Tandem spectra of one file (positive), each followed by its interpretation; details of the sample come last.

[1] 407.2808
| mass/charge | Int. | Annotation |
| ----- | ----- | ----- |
| 81.0701 | 108 | C6H9+ |
| 95.0855 | 115 | C7H11+ |
| 105.0701 | 78 | C8H9+ |
| 107.0856 | 113 | C8H11+ |
| 109.1012 | 111 | C8H13+ |
| 119.0856 | 103 | C9H11+ |
| 121.1013 | 94 |  |
| 133.1012 | 77 |  |
| 145.1013 | 183 | C11H13+ |
| 147.1169 | 143 | C11H15+ |
| 159.1171 | 166 | C12H15+ |
| 161.1324 | 120 | C12H17+ |
| 173.1325 | 90 | C13H17+ |
| 185.1325 | 87 | C14H17+ |
| 187.1482 | 126 |  |
| 189.1122 | 85 |  |
| 197.1323 | 138 | C15H17+ |
| 199.1483 | 135 | C15H19+ |
| 211.1484 | 78 | C16H19+ |
| 213.1639 | 222 | C16H21+ |
| 225.1637 | 79 |  |
| 231.1750 | 80 | C16H23O+ |
| 243.1380 | 438 |  |
| 245.1540 | 100 | C16H21O2+ |
| 271.1691 | 111 |  |
| 307.2415 | 382 | C23H31+ |
| 308.2443 | 105 |  |
| 325.2520 | 104 | C23H33O+ |
| 335.2367 | 309 | C24H31O+ |
| 336.2403 | 96 |  |
| 353.2477 | 999 | C24H33O2+ |
| 354.2510 | 311 |  |
| 355.2635 | 116 |  |
| 371.2581 | 331 | C24H35O3+ |
| 372.2624 | 117 |  |
| 389.2691 | 185 | C24H37O4+ |
ID: C24H38O5, seen as [M+H]+. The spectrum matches 3-alpha-7-beta-12-keto, CC(CCC(=O)O)C1CCC2C3C(O)CC4CC(O)CCC4(C)C3CC(=O)C12C (MSI level 2). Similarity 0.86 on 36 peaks. RT = 4.0 min

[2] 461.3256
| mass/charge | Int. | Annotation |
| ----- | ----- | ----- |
| 69.0340 | 414 |  |
| 81.0702 | 572 |  |
| 93.0698 | 520 |  |
| 95.0856 | 998 | C7H11+ |
| 105.0699 | 420 | C8H9+ |
| 107.0854 | 724 | C8H11+ |
| 109.1013 | 655 | C8H13+ |
| 113.0596 | 586 |  |
| 119.0856 | 708 | C9H11+ |
| 121.1012 | 902 |  |
| 131.0853 | 465 | C10H11+ |
| 133.1013 | 655 |  |
| 135.1166 | 439 | C10H15+ |
| 136.0618 | 873 |  |
| 145.1009 | 750 | C11H13+ |
| 147.1167 | 753 | C11H15+ |
| 149.1328 | 483 | C11H17+ |
| 159.1169 | 838 | C12H15+ |
| 161.1329 | 783 | C12H17+ |
| 171.1170 | 334 | C13H15+ |
| 173.1322 | 698 | C13H17+ |
| 175.1482 | 434 | C13H19+ |
| 177.1280 | 540 | C12H17O+ |
| 185.1323 | 431 | C14H17+ |
| 187.1485 | 665 | C14H19+ |
| 199.1479 | 433 | C15H19+ |
| 201.1632 | 358 | C15H21+ |
| 217.1591 | 380 | C15H21O+ |
| 247.1693 | 733 | C16H23O2+ |
| 397.3083 | 443 |  |
| 407.2928 | 464 | C28H39O2+ |
| 413.3052 | 999 |  |
| 414.3089 | 361 |  |
| 425.3040 | 676 | C28H41O3+ |
| 443.3163 | 953 | C28H43O4+ |
| 444.3182 | 426 |  |
ID: Level 3: related to the [M+H-2H2O]+ ion of 3a,4b,7a-trihydroxy-5b-cholanoic acid, CC(CCC(=O)O)C1CCC2C3C(O)CC4C(O)C(O)CCC4(C)C3CCC12C, with +C4H8O2 (+88.0524 Da). Ion formula C28H45O5+. The formula is firmer than the structure. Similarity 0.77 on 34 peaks. RT = 3.9 min

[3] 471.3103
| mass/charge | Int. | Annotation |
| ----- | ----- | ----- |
| 81.0701 | 379 |  |
| 93.0700 | 285 | C7H9+ |
| 95.0856 | 859 | C7H11+ |
| 105.0699 | 218 | C8H9+ |
| 107.0856 | 458 | C8H11+ |
| 109.1013 | 303 | C8H13+ |
| 119.0856 | 440 | C9H11+ |
| 121.1012 | 626 |  |
| 133.1012 | 481 |  |
| 135.1168 | 280 | C10H15+ |
| 137.0960 | 211 |  |
| 145.1013 | 405 | C11H13+ |
| 147.1168 | 470 | C11H15+ |
| 149.1325 | 356 |  |
| 159.1170 | 591 | C12H15+ |
| 161.1327 | 393 | C12H17+ |
| 163.1482 | 725 | C12H19+ |
| 171.1170 | 200 | C13H15+ |
| 173.1326 | 611 | C13H17+ |
| 175.1482 | 710 | C13H19+ |
| 187.1482 | 999 | C14H19+ |
| 189.1638 | 411 | C14H21+ |
| 191.1430 | 376 | C13H19O+ |
| 199.1481 | 244 | C15H19+ |
| 201.1637 | 310 | C15H21+ |
| 205.1587 | 272 | C14H21O+ |
| 213.1639 | 200 |  |
| 219.1387 | 182 | C14H19O2+ |
| 245.1540 | 205 |  |
| 259.1689 | 269 |  |
| 379.3002 | 195 |  |
| 407.2949 | 526 |  |
| 408.2986 | 215 |  |
| 425.3053 | 523 | C28H41O3+ |
| 426.3088 | 202 |  |
| 453.2994 | 303 | C29H41O4+ |
ID: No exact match. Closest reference: Arjungenin, CC1(C)CCC2(C(=O)O)CCC3(C)C(=CCC4C5(C)CC(O)C(O)C(C)(CO)C5CCC43C)C2C1O ([M+H-H2O]+ 487.3418), shifted by -16.0313 (-CH4). Ion formula C29H43O5+. The scaffold is a hypothesis. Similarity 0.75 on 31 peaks. RT = 4.0 min

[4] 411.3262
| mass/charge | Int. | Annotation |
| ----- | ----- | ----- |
| 81.0701 | 737 | C6H9+ |
| 93.0700 | 460 | C7H9+ |
| 95.0856 | 973 | C7H11+ |
| 105.0699 | 620 | C8H9+ |
| 107.0856 | 999 | C8H11+ |
| 109.1013 | 485 | C8H13+ |
| 119.0857 | 624 | C9H11+ |
| 121.1012 | 610 |  |
| 131.0856 | 242 | C10H11+ |
| 133.1011 | 499 |  |
| 135.1168 | 336 | C10H15+ |
| 145.1012 | 403 | C11H13+ |
| 147.1169 | 679 | C11H15+ |
| 149.1326 | 446 | C11H17+ |
| 157.1012 | 241 | C12H13+ |
| 159.1169 | 416 | C12H15+ |
| 161.1326 | 795 | C12H17+ |
| 163.1483 | 315 | C12H19+ |
| 165.1276 | 419 | C11H17O+ |
| 173.1325 | 450 | C13H17+ |
| 175.1481 | 537 | C13H19+ |
| 179.1433 | 349 | C12H19O+ |
| 187.1481 | 518 | C14H19+ |
| 189.1638 | 293 | C14H21+ |
| 191.1431 | 438 | C13H19O+ |
| 199.1480 | 245 | C15H19+ |
| 201.1641 | 332 | C15H21+ |
| 205.1589 | 340 | C14H21O+ |
| 219.1748 | 226 | C15H23O+ |
| 231.1742 | 231 | C16H23O+ |
| 245.1900 | 950 | C17H25O+ |
| 257.1901 | 297 | C18H25O+ |
| 273.2211 | 276 | C19H29O+ |
| 285.2209 | 271 | C20H29O+ |
| 393.3181 | 493 |  |
| 411.3268 | 994 | C28H43O2+ (precursor) |
ID: Ion formula C28H43O2+; adduct and structure open. Confidence 0.99. RT = 4.1 min

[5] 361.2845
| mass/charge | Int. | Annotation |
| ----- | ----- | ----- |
| 55.0548 | 78 | C4H7+ |
| 67.0547 | 302 | C5H7+ |
| 69.0702 | 156 | C5H9+ |
| 70.0655 | 95 | C4H8N+ |
| 72.0811 | 863 | C4H10N+ |
| 81.0701 | 320 | C6H9+ |
| 93.0699 | 84 | C7H9+ |
| 95.0855 | 200 | C7H11+ |
| 105.0699 | 82 | C8H9+ |
| 107.0854 | 100 | C8H11+ |
| 109.1012 | 188 | C8H13+ |
| 119.0855 | 76 | C9H11+ |
| 121.1012 | 88 |  |
| 123.1168 | 94 | C9H15+ |
| 129.0698 | 72 | C10H9+ |
| 133.1011 | 85 |  |
| 145.1012 | 90 | C11H13+ |
| 147.0807 | 237 | C10H11O+ |
| 149.1325 | 77 | C11H17+ |
| 151.0752 | 142 | C9H11O2+ |
| 157.1015 | 87 | C12H13+ |
| 159.1169 | 87 | C12H15+ |
| 163.0750 | 131 | C10H11O2+ |
| 175.0758 | 149 | C11H11O2+ |
| 175.1117 | 111 | C12H15O+ |
| 185.0961 | 72 | C13H13O+ |
| 227.1794 | 105 | C17H23+ |
| 245.1895 | 203 | C17H25O+ |
| 253.0867 | 98 |  |
| 255.1741 | 100 |  |
| 273.1848 | 197 | C18H25O2+ |
| 290.2106 | 159 | C18H28NO2+ |
| 342.2506 | 125 |  |
| 344.2589 | 559 | C22H34NO2+ |
| 345.2621 | 139 |  |
| 361.2854 | 999 | C22H37N2O2+ (precursor) |
ID: Ion formula C22H37N2O2+; adduct and structure open. Confidence 0.99. RT = 4.0 min

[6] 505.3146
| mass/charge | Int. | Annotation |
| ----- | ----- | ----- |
| 81.0701 | 443 | C6H9+ |
| 93.0700 | 362 | C7H9+ |
| 95.0855 | 624 | C7H11+ |
| 105.0699 | 346 | C8H9+ |
| 107.0855 | 591 | C8H11+ |
| 109.1013 | 464 | C8H13+ |
| 111.0803 | 302 | C7H11O+ |
| 119.0856 | 659 | C9H11+ |
| 121.1011 | 594 |  |
| 131.0854 | 296 | C10H11+ |
| 133.1011 | 729 |  |
| 135.1168 | 338 | C10H15+ |
| 145.1012 | 628 | C11H13+ |
| 147.1169 | 543 | C11H15+ |
| 149.0962 | 687 | C10H13O+ |
| 149.1327 | 356 | C11H17+ |
| 157.1013 | 357 | C12H13+ |
| 159.1168 | 779 | C12H15+ |
| 161.1325 | 697 | C12H17+ |
| 171.1168 | 304 | C13H15+ |
| 173.1325 | 837 | C13H17+ |
| 175.1482 | 689 | C13H19+ |
| 177.1274 | 370 | C12H17O+ |
| 185.1324 | 532 | C14H17+ |
| 187.1482 | 515 | C14H19+ |
| 199.1483 | 393 | C15H19+ |
| 201.1274 | 297 | C14H17O+ |
| 219.1383 | 318 | C14H19O2+ |
| 221.1530 | 314 | C14H21O2+ |
| 233.1536 | 320 | C15H21O2+ |
| 355.2636 | 999 | C24H35O2+ |
| 373.2748 | 495 | C24H37O3+ |
| 423.2892 | 322 | C28H39O3+ |
| 441.3003 | 481 | C28H41O4+ |
| 451.2827 | 296 | C29H39O4+ |
| 469.2946 | 553 | C29H41O5+ |
ID: C29H45O7+; most likely C29H44O7 as [M+H]+. No structure assigned. Confidence 0.84. RT = 3.9 min

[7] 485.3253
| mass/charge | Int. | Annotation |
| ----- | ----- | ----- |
| 81.0701 | 643 | C6H9+ |
| 93.0700 | 400 | C7H9+ |
| 95.0856 | 999 | C7H11+ |
| 105.0700 | 534 | C8H9+ |
| 107.0857 | 762 | C8H11+ |
| 109.1012 | 619 | C8H13+ |
| 111.0804 | 248 | C7H11O+ |
| 119.0857 | 820 | C9H11+ |
| 121.1013 | 764 |  |
| 123.1169 | 274 | C9H15+ |
| 131.0854 | 404 | C10H11+ |
| 133.1012 | 630 |  |
| 135.1167 | 532 | C10H15+ |
| 145.1013 | 926 | C11H13+ |
| 147.1170 | 741 | C11H15+ |
| 149.1325 | 516 | C11H17+ |
| 157.1013 | 475 | C12H13+ |
| 159.1170 | 895 | C12H15+ |
| 161.1329 | 578 | C12H17+ |
| 171.1172 | 505 | C13H15+ |
| 173.1327 | 809 | C13H17+ |
| 175.1483 | 695 | C13H19+ |
| 185.1331 | 396 | C14H17+ |
| 187.1484 | 634 | C14H19+ |
| 189.1635 | 400 | C14H21+ |
| 199.1481 | 386 | C15H19+ |
| 201.1270 | 247 | C14H17O+ |
| 201.1638 | 706 | C15H21+ |
| 203.1443 | 258 |  |
| 211.1482 | 319 | C16H19+ |
| 213.1638 | 238 | C16H21+ |
| 229.1587 | 371 | C16H21O+ |
| 413.3058 | 622 | C27H41O3+ |
| 431.3165 | 290 | C27H43O4+ |
| 467.3180 | 265 | C30H43O4+ |
| 485.3227 | 245 | C30H45O5+ (precursor) |
ID: Ion formula C30H45O5+; adduct and structure open. Confidence 1.00. RT = 4.0 min

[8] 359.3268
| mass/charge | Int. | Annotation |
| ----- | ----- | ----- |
| 67.0547 | 107 | C5H7+ |
| 69.0703 | 75 | C5H9+ |
| 72.0812 | 574 | C4H10N+ |
| 73.0650 | 33 |  |
| 79.0546 | 31 |  |
| 81.0701 | 125 | C6H9+ |
| 83.0857 | 37 |  |
| 85.0285 | 31 |  |
| 93.0700 | 27 |  |
| 95.0856 | 217 | C7H11+ |
| 97.1011 | 37 |  |
| 98.0601 | 31 |  |
| 105.0697 | 64 | C8H9+ |
| 107.0855 | 88 | C8H11+ |
| 109.1011 | 126 | C8H13+ |
| 119.0855 | 35 |  |
| 121.1010 | 101 |  |
| 123.1166 | 57 | C9H15+ |
| 125.0957 | 27 |  |
| 135.1165 | 31 |  |
| 145.1014 | 25 |  |
| 147.1170 | 27 |  |
| 149.1324 | 26 |  |
| 159.1169 | 69 | C12H15+ |
| 161.1325 | 29 |  |
| 192.0114 | 79 |  |
| 202.1436 | 268 | C10H20NO3+ |
| 203.1473 | 35 |  |
| 312.0680 | 63 |  |
| 313.2160 | 26 |  |
| 324.2894 | 999 | C20H38NO2+ |
| 325.2930 | 230 |  |
| 341.2479 | 69 |  |
| 341.3166 | 902 | C20H41N2O2+ |
| 342.3231 | 228 |  |
| 359.3272 | 734 | C20H43N2O3+ (precursor) |
ID: C20H43N2O3+; most likely C20H42N2O3 as [M+H]+. No structure assigned. Confidence 0.97. RT = 4.0 min.
Ranked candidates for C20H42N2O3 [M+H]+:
NCCCCNC(=O)CCCCCCCCC(O)CCCCCCO (in silico) 9%
NCCCCNC(=O)CCCCCCCC(O)CCCCCCCO (in silico) 7%
something else 84%

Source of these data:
Organism: Mus musculus
Acquired on: Q Exactive
Study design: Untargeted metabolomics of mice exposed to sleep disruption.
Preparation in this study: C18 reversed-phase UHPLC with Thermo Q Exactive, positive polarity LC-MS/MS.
Strain: C57BL/6N
Treatment: sleep disruption (group not specified)
Method: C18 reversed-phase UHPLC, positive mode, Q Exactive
Data set: ONR MouseStudy
